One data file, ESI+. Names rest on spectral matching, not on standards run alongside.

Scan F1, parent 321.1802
150.0905 100.0 (C9H12NO+)
108.0803 79.7 (C7H10N+)
168.1016 73.9 (C9H14NO2+)
136.0751 70.7 (C8H10NO+)
178.0855 38.9 (C10H12NO2+)
196.0953 25.6 (C10H14NO3+)
126.0915 22.2 (C7H12NO+)
275.1742 14.7 (C16H23N2O2+)
233.1645 14.0 (C14H21N2O+)
137.0790 13.2
109.0842 10.1
151.0928 9.7
261.1591 8.6 (C15H21N2O2+)
169.1049 7.2
134.0953 6.7 (C9H12N+)
303.1668 6.6
179.0890 6.1
197.1059 5.4
160.0765 4.0
286.1576 3.8
132.0774 3.6
148.0760 3.4
Composition C17H25N2O4+; not identified further. Retention time: 303 s.

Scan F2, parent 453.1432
207.0911 100.0 (C14H11N2+)
235.0972 41.7 (C14H11N4+)
180.0803 30.5 (C13H10N+)
190.0643 22.4 (C14H8N+)
206.0838 19.2 (C14H10N2+•)
208.0945 11.9
192.0691 10.7 (C12H13Cl+•)
191.0710 9.7
153.0683 8.7
181.0825 7.4
178.0777 7.1
236.1024 6.8
406.3039 5.4
201.0399 4.3 (C9H5N4O2+)
205.0740 3.0
183.0306 3.0
179.0786 2.9
140.0484 2.5
407.3094 2.5
209.1017 2.1
110.0712 1.8
196.0762 1.7
C22H22ClN6O3+; most likely C22H21ClN6O3 as [M+H]+. No structure assigned. Retention time: 362 s.
Candidates for C22H21ClN6O3 [M+H]+, with the chance of each: CC(O)CCc1nc(Cl)c(C(=O)O)n1Cc1ccc(-c2ccccc2-c2nn[nH]n2)cc1 (in silico) (0.09); CCCC(O)c1nc(Cl)c(C(=O)O)n1Cc1ccc(-c2ccccc2-c2nn[nH]n2)cc1 (in silico) (0.03); not listed (0.88)

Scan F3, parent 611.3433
468.2484 100.0 (C26H34N3O5+)
593.3310 54.1 (C33H45N4O6+)
344.1716 50.1 (C19H24N2O4+•)
469.2521 35.0
594.3349 23.3
343.1667 19.2 (C22H21N3O+•)
301.1542 12.2 (C17H21N2O3+)
180.1008 8.8 (C10H14NO2+)
595.3397 8.6
345.1750 7.8
470.2548 7.8
467.2377 6.8
611.3371 6.2 (C33H47N4O7+ (precursor))
329.1494 5.9 (C18H21N2O4+)
466.2313 5.8 (C26H32N3O5+)
486.2561 5.1
194.0835 5.0
330.1530 4.5 (C15H24NO7+)
471.2506 4.4 (C31H35O4+)
361.1726 3.9
468.3126 3.6
359.1615 3.5
C33H47N4O7+; most likely C33H46N4O7 as [M+H]+. No structure assigned. Likely class: Tetrapyrroles and derivatives. Retention time: 308 s.
Candidates for C33H46N4O7 [M+H]+, with the chance of each: CCC1C(C=C2NC(Cc3[nH]c(CC4NC(=O)C(C(C)O)=C4C)c(C)c3CCC(=O)O)=C(CCC(=O)O)C2C)NC(=O)C1C (0.06); CC=C1C(O)NC(Cc2[nH]c(C=c3[nH]c(=C(O)C4NC(=O)C(C)C4CC)c(C)c3CCC(=O)O)c(CCC(=O)O)c2C)C1C (0.06); not listed (0.88)

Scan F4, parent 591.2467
456.2167 100.0
266.0968 35.3
308.1418 33.9 (C23H18N+)
457.2175 29.8
292.1115 27.5
396.1579 25.0
482.1950 19.7
180.1001 13.6
438.2037 12.2
343.1621 10.7 (C16H25NO7+•)
458.2195 9.9
267.1017 9.8
470.2606 9.3
378.1460 8.6
309.1444 8.2
591.2431 8.2 (C33H36FN2O7+ (precursor))
414.1653 7.2 (C30H21FN+)
344.1694 6.7 (C16H26NO7+)
395.1472 6.5
466.2236 6.4
293.1212 5.9
334.1628 5.8 (C18H24NO5+)
C33H36FN2O7+; most likely C33H35FN2O7 as [M+H]+. No structure assigned. Likely class: Pyrroles. Retention time: 355 s.

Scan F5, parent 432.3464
414.3364 100.0 (C27H44NO2+)
432.3462 62.3 (C27H46NO3+ (precursor))
162.1277 38.4 (C11H16N+)
415.3377 29.0
112.0757 26.8 (C6H10NO+)
396.3240 16.5 (C27H42NO+)
255.2094 13.0 (C19H27+)
161.1329 11.3 (C12H17+)
273.2212 9.6 (C19H29O+)
140.1068 9.6 (C8H14NO+)
151.1218 8.9
242.1192 8.8
147.1164 8.5 (C11H15+)
207.1121 8.3
300.1264 8.2
215.1796 6.8 (C16H23+)
139.1130 6.7
107.0854 6.5 (C8H11+)
135.1177 6.2
180.1003 5.7
105.0673 4.9
163.1318 4.9
Composition C27H46NO3+; not identified further. Retention time: 360 s.

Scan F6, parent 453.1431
207.0914 100.0 (C14H11N2+)
223.0863 48.2 (C14H11N2O+)
192.0795 26.5 (C14H10N+)
235.0970 18.3 (C14H11N4+)
180.0794 17.8 (C13H10N+)
208.0942 16.9
190.0647 12.0 (C14H8N+)
206.0827 11.4 (C14H10N2+•)
183.0305 8.9
251.0914 8.8 (C14H11N4O+)
193.0826 7.0
353.1372 6.6
194.0732 6.5 (C11H13ClN+)
178.0753 6.3
196.0772 6.0
169.0524 6.0 (C8H10ClN2+)
224.0907 5.8
330.1825 5.7
205.0743 5.5
195.0913 5.3 (C13H11N2+)
336.1101 5.1 (C16H19ClN3O3+)
308.1156 5.0
C22H22ClN6O3+; most likely C22H21ClN6O3 as [M+H]+. No structure assigned. Retention time: 303 s.

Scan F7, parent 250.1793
133.1011 100.0 (C10H13+)
105.0690 38.1 (C8H9+)
131.0858 19.1 (C10H11+)
134.1037 15.2
115.0520 14.3
103.0514 10.3
118.0767 10.0
206.1546 7.5
108.0794 7.0
203.0668 6.9
210.0802 6.6
117.0730 6.5
150.1111 6.3
199.1255 6.3
233.0744 6.3
99.9957 6.2
157.0151 6.2
209.9477 6.2
225.1110 6.2
153.0429 6.1
163.0873 6.1
176.0850 5.7
Composition C15H24NO2+; not identified further. Retention time: 272 s.

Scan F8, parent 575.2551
440.2230 100.0 (C26H31FNO4+)
250.1023 33.3 (C17H13FN+)
441.2260 29.1
292.1487 27.1 (C20H19FN+)
422.2111 16.0
380.1645 14.1
466.2011 10.2
276.1180 9.6 (C19H15FN+)
362.1546 8.4 (C23H21FNO2+)
251.1060 6.3
293.1522 6.0
294.1642 5.4 (C20H21FN+)
575.2542 4.9 (C33H36FN2O6+ (precursor))
423.2151 4.9
381.1675 4.7
467.2058 4.2
442.2282 4.1
398.1753 3.8
318.1643 3.4
404.2019 2.8 (C26H27FNO2+)
280.1478 2.6 (C19H19FN+)
249.0948 2.5
[M+H]+ of C33H35FN2O6. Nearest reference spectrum para-Hydroxyatorvastatin, c1cc(-c2c(-c3ccccc3)c(C(=O)Nc3ccc(O)cc3)c(C(C)C)n2CCC(O)CC(O)CC(=O)O)ccc1F; the fit is partial, so an isomer is as likely. Could also be ortho-Hydroxyatorvastatin (CC(C)c1c(C(=O)Nc2ccccc2O)c(-c2ccccc2)c(-c2ccc(F)cc2)n1CCC(O)CC(O)CC(=O)O). Retention time: 409 s.

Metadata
Organisms in the study include: Homo sapiens, Rattus norvegicus
Mass spectrometer: maXis
Preparation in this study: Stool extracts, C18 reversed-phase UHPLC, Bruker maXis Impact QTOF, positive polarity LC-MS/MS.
Sample metadata: method: C18 RP-UHPLC, positive mode, Bruker maXis Impact; material: stool
Study: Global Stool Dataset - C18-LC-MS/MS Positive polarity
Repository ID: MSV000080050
